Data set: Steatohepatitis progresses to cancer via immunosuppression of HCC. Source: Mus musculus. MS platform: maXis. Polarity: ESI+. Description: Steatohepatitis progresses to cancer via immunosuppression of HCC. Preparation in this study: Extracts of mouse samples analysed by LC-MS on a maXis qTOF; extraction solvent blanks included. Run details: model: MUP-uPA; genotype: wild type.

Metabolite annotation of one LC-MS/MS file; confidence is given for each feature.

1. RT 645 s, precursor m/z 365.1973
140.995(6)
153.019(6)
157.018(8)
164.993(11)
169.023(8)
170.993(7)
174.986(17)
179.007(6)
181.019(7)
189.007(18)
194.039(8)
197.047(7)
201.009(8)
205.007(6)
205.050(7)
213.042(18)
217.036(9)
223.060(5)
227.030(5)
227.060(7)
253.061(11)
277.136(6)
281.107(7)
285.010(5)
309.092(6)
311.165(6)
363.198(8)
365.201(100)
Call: No confident match or formula.

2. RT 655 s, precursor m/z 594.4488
86.098(5)
87.053(2)
104.106(24) C5H14NO+
125.002(9)
149.100(2)
152.970(2)
154.031(2)
157.107(3)
166.064(3) C12H8N+
173.122(3)
179.181(3)
184.072(75) C5H15NO4P+
185.077(4)
296.255(2)
311.292(3)
314.122(3)
332.045(3)
337.230(4)
391.193(2)
468.358(3)
477.401(3)
575.209(3)
576.448(5)
591.354(3)
591.468(5)
592.374(3)
592.466(51)
594.449(100) precursor
Call: Fragments are those of a lysophosphatidylcholine. Mass fits LPC 23:0, C31H64NO7P, as [M+H]+.

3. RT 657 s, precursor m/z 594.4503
86.097(3) C5H12N+
93.079(2)
101.072(3)
104.107(23) C5H14NO+
120.064(2) C4H10NO3+
125.000(6) C2H6O4P+
175.151(2)
184.072(49) C5H15NO4P+
185.078(2)
186.073(2)
218.980(2)
241.201(2)
252.190(2)
277.213(2)
297.266(2)
463.374(2) C29H51O4+
540.401(2)
560.309(2)
573.450(2)
576.429(5)
577.433(2)
578.311(3)
578.824(2)
591.304(2)
591.452(5)
591.514(3)
592.468(49)
594.450(100) precursor
Call: LPC 23:0, C31H64NO7P, [M+H]+; lysophosphatidylcholine by its class-specific fragments.

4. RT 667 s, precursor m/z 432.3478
80.947(4)
83.086(5) C6H11+
97.102(8) C7H13+
120.050(4)
120.081(74) C8H10N+
121.082(6)
137.093(4)
141.130(4)
150.063(3)
159.014(3)
165.086(15)
166.086(100) C9H12NO2+
167.088(10)
186.902(3)
207.002(4)
207.093(4)
215.006(6)
244.043(4)
281.996(3)
317.235(3)
341.210(4)
386.332(4)
430.272(3)
432.347(35) precursor
Call: N-Stearoyl phenylalanine, CCCCCCCCCCCCCCCCCC(=O)NC(Cc1ccccc1)C(=O)O or a close isomer (C27H45NO3, [M+H]+). Likely class: Carboxylic acids and derivatives. Estimated probability 0.93.
Structure candidates for C27H45NO3 [M+H]+, most likely first: N-Stearoyl phenylalanine, CCCCCCCCCCCCCCCCCC(=O)NC(Cc1ccccc1)C(=O)O, p=0.93; none of these, p=0.07

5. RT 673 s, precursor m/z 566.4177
83.090(3)
155.015(4)
161.040(4)
173.025(4)
193.122(3) C12H17O2+
193.163(5)
215.162(3) C12H23O3+
239.906(3)
293.245(3) C19H33O2+
325.122(4)
346.242(4)
394.391(7)
394.428(4)
395.405(5)
421.388(5)
425.097(5)
425.399(57) C27H53O3+
426.402(25)
433.398(3)
505.373(12)
506.368(3)
527.374(4)
548.412(23)
549.412(7)
563.412(4)
564.235(3)
564.402(3)
566.417(100) precursor
Call: [M+H]+ of LPE 24:0, C29H60NO7P (rule-based lipid annotation).

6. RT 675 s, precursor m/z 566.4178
99.077(2)
109.103(2)
153.007(2)
155.010(3) C3H8O5P+
155.107(3) C9H15O2+
171.981(3)
230.154(2) C15H20NO+
251.106(2)
267.267(4) C18H35O+
285.284(4)
353.250(2)
394.402(11) C26H52NO+
395.408(6)
409.008(2)
425.399(50) C27H53O3+
426.402(17)
449.394(2)
481.299(2)
487.271(3)
491.458(3)
529.428(3)
548.406(22) C29H59NO6P+ loss of H2O
548.521(2)
549.410(2)
563.432(6)
564.416(2)
564.444(2)
566.418(100) precursor
Call: [M+H]+ of LPE 24:0, C29H60NO7P (rule-based lipid annotation).

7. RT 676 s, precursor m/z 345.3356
75.045(47) C3H7O2+
83.085(8) C6H11+
85.101(10) C6H13+
93.054(100) C3H9O3+
99.113(11)
113.137(10)
116.071(3)
123.048(6)
169.193(7) C12H25+
183.222(6)
212.244(4)
307.260(14)
323.782(8)
345.338(15) precursor
Call: [M+H]+ of MG O-18:0, C21H44O3. Estimated probability 0.93.

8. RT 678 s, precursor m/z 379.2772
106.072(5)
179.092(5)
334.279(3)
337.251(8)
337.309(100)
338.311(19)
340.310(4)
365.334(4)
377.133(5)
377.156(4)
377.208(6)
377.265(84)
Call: Unassigned.

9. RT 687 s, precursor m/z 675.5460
125.000(3)
184.072(100) C5H15NO4P+
185.076(6)
538.516(12) C34H68NO3+
673.493(3)
675.545(30) precursor
Call: C37H76N2O6P+; most likely C37H75N2O6P as [M+H]+. No structure assigned. Estimated probability 0.91.

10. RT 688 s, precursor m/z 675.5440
124.998(4)
184.072(100) C5H15NO4P+
185.077(4)
186.127(3)
538.519(13) C34H68NO3+
539.522(5)
673.859(3)
675.544(34) precursor
Call: [M+H]+ of SM 32:1;O2, C37H75N2O6P (rule-based lipid annotation).

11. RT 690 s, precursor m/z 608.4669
104.106(16) C5H14NO+
124.999(5) C2H6O4P+
165.087(4)
184.073(83) C5H15NO4P+
185.077(5)
334.237(3)
430.377(7)
590.453(5) C32H65NO6P+ loss of H2O
605.464(5)
608.467(100) precursor
Call: Level 3: LPC 24:0 | C32H66NO7P | [M+H]+. Branching and the place of the chain on the backbone are not determined.

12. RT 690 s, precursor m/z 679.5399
184.072(29) C5H15NO4P+
185.078(6)
266.287(4)
284.295(3)
308.295(7) C20H38NO+
326.306(8) C20H40NO2+
520.510(7) C34H66NO2+
521.507(4)
538.521(100)
539.521(44)
540.532(4) C34H70NO3+
664.451(4)
676.551(12)
677.546(4)
679.538(45) precursor
Call: The ion is C36H76N2O7P+. Estimated probability 0.98.

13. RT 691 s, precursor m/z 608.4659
104.107(19) C5H14NO+
124.999(8) C2H6O4P+
184.072(81) C5H15NO4P+
185.074(3)
258.107(3)
425.407(3)
590.464(6)
591.456(3)
605.467(3)
608.465(100) precursor
Call: Fragments are those of a lysophosphatidylcholine. Mass fits LPC 24:0, C32H66NO7P, as [M+H]+.

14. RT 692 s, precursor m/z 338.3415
79.052(2)
81.071(3) C6H9+
83.087(6) C6H11+
93.072(2)
95.087(2)
97.066(2) C6H9O+
97.102(5) C7H13+
107.086(2) C8H11+
109.100(6) C8H13+
111.116(2) C8H15+
114.090(2) C6H12NO+
121.101(5) C9H13+
128.105(2)
135.117(2) C10H15+
137.132(2) C10H17+
142.123(2) C8H16NO+
153.126(3) C10H17O+
156.139(2) C9H18NO+
163.147(2) C12H19+
184.170(2) C11H22NO+
198.182(2)
209.190(2)
212.203(2)
268.270(3)
303.302(5) C22H39+ loss of H2O + NH3
321.315(12) C22H41O+ loss of NH3
322.319(3)
338.342(100) precursor
Call: Lipid FA 22:1 amide (C22H43NO, [M+H]+), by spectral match. Belongs to fatty acid amide.

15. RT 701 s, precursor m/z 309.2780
81.072(17)
83.049(6) C5H7O+
83.086(23) C6H11+
95.085(20) C7H11+
97.101(19) C7H13+
101.057(7)
109.103(8)
111.115(15) C8H15+
121.099(12) C9H13+
133.102(9)
137.095(9) C9H13O+
143.104(9)
147.118(9)
151.108(12)
153.126(10) C10H17O+
163.147(8) C12H19+
165.160(13)
171.137(9) C10H19O2+
175.148(11)
179.179(19) C13H23+
185.156(12)
205.197(8)
245.225(67) C18H29+ loss of C2H8O2
246.231(9)
263.235(100) C18H31O+ loss of C2H6O
264.238(18)
265.245(6)
309.277(49) precursor
Call: C20H37O2+; most likely C20H36O2 as [M+H]+. No structure assigned. Estimated probability 0.94.

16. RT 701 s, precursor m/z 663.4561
251.047(7)
279.235(3)
327.075(13) C18H16O4P+
328.078(4)
383.141(24) C22H24O4P+
384.145(6)
439.204(46) C26H32O4P+
440.211(9)
485.398(3)
495.266(80) C30H40O4P+
496.271(18)
551.326(57) C34H48O4P+
552.332(26)
553.342(4)
607.313(3)
607.392(47) C38H56O4P+ loss of C4H8
608.393(17)
661.420(3)
661.480(4)
663.455(100) precursor
Call: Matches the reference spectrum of Tris(2,4-di-tert-butylphenyl)phosphate. Formula C42H63O4P, ion [M+H]+, structure CC(C)(C)c1ccc(OP(=O)(Oc2ccc(C(C)(C)C)cc2C(C)(C)C)Oc2ccc(C(C)(C)C)cc2C(C)(C)C)c(C(C)(C)C)c1.

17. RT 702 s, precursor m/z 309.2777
81.070(22) C6H9+
83.085(29) C6H11+
93.071(10)
95.086(40) C7H11+
97.102(17) C7H13+
109.101(14) C8H13+
111.083(11)
111.118(13) C8H15+
119.084(21) C9H11+
121.103(20)
123.117(13) C9H15+
133.100(24) C10H13+
135.115(16) C10H15+
137.095(16) C9H13O+
147.117(12) C11H15+
149.132(23) C11H17+
161.131(12) C12H17+
163.149(13) C12H19+
165.126(12) C11H17O+
171.136(18)
175.148(11)
179.180(19) C13H23+
199.168(13) C12H23O2+
245.225(78) C18H29+ loss of C2H8O2
246.228(15)
263.235(100) C18H31O+ loss of C2H6O
264.237(22)
309.278(79) precursor
Call: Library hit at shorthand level: FA 18:2 ethyl ester | C20H36O2 | [M+H]+. Belongs to fatty acid ester.

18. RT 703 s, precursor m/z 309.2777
81.070(26) C6H9+
83.086(26) C6H11+
95.086(24) C7H11+
97.064(10)
97.101(28) C7H13+
109.100(22) C8H13+
111.080(13) C7H11O+
111.116(15) C8H15+
119.086(12) C9H11+
121.101(15) C9H13+
123.117(17) C9H15+
133.100(14) C10H13+
135.117(17) C10H15+
147.115(14) C11H15+
149.133(19) C11H17+
151.109(12)
157.121(10)
161.131(18) C12H17+
163.147(17) C12H19+
165.164(9) C12H21+
175.147(10)
179.181(14)
213.185(10) C13H25O2+ loss of C7H12
245.225(91) C18H29+ loss of C2H8O2
246.230(15)
263.237(100) C18H31O+ loss of C2H6O
264.240(27)
309.279(92) precursor
Call: Lipid FA 18:2 ethyl ester (C20H36O2, [M+H]+), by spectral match. Compound class: fatty acid ester.

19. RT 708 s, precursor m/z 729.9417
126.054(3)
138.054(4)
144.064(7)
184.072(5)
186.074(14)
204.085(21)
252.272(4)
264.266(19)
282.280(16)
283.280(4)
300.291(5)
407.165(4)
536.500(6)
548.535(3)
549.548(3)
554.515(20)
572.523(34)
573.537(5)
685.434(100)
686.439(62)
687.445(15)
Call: No annotation.

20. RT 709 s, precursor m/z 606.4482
104.107(4) C5H14NO+
183.172(4) C12H23O+
184.075(9) C12H10NO+
243.196(14) C14H27O3+
252.265(5) C17H34N+
257.211(100) C15H29O3+
258.211(12)
265.252(8) C18H33O+
271.224(10) C16H31O3+
279.236(3)
334.236(4)
336.232(4)
350.243(27) C17H37NO4P+
351.248(5)
380.216(4) C17H35NO6P+
465.431(39) C30H57O3+
466.434(12)
603.402(3)
604.463(6)
606.451(44) precursor
Call: The ion is C32H65NO7P+. Likely class: Glycerophospholipids. Estimated probability 0.99.

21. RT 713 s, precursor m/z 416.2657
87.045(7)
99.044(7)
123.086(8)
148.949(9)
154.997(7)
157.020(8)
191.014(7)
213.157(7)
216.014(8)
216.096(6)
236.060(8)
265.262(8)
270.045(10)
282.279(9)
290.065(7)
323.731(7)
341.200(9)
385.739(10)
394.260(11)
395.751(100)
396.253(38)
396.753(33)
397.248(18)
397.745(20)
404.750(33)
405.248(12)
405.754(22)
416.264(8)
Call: No confident match or formula.

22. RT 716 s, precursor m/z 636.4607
109.102(3)
137.130(3)
183.173(4)
226.215(3)
257.208(4) C15H29O3+
495.440(100) C31H59O4+
496.443(31)
497.443(4)
636.460(24) precursor
Call: Level 3: PE 28:0 | C33H66NO8P | [M+H]+.
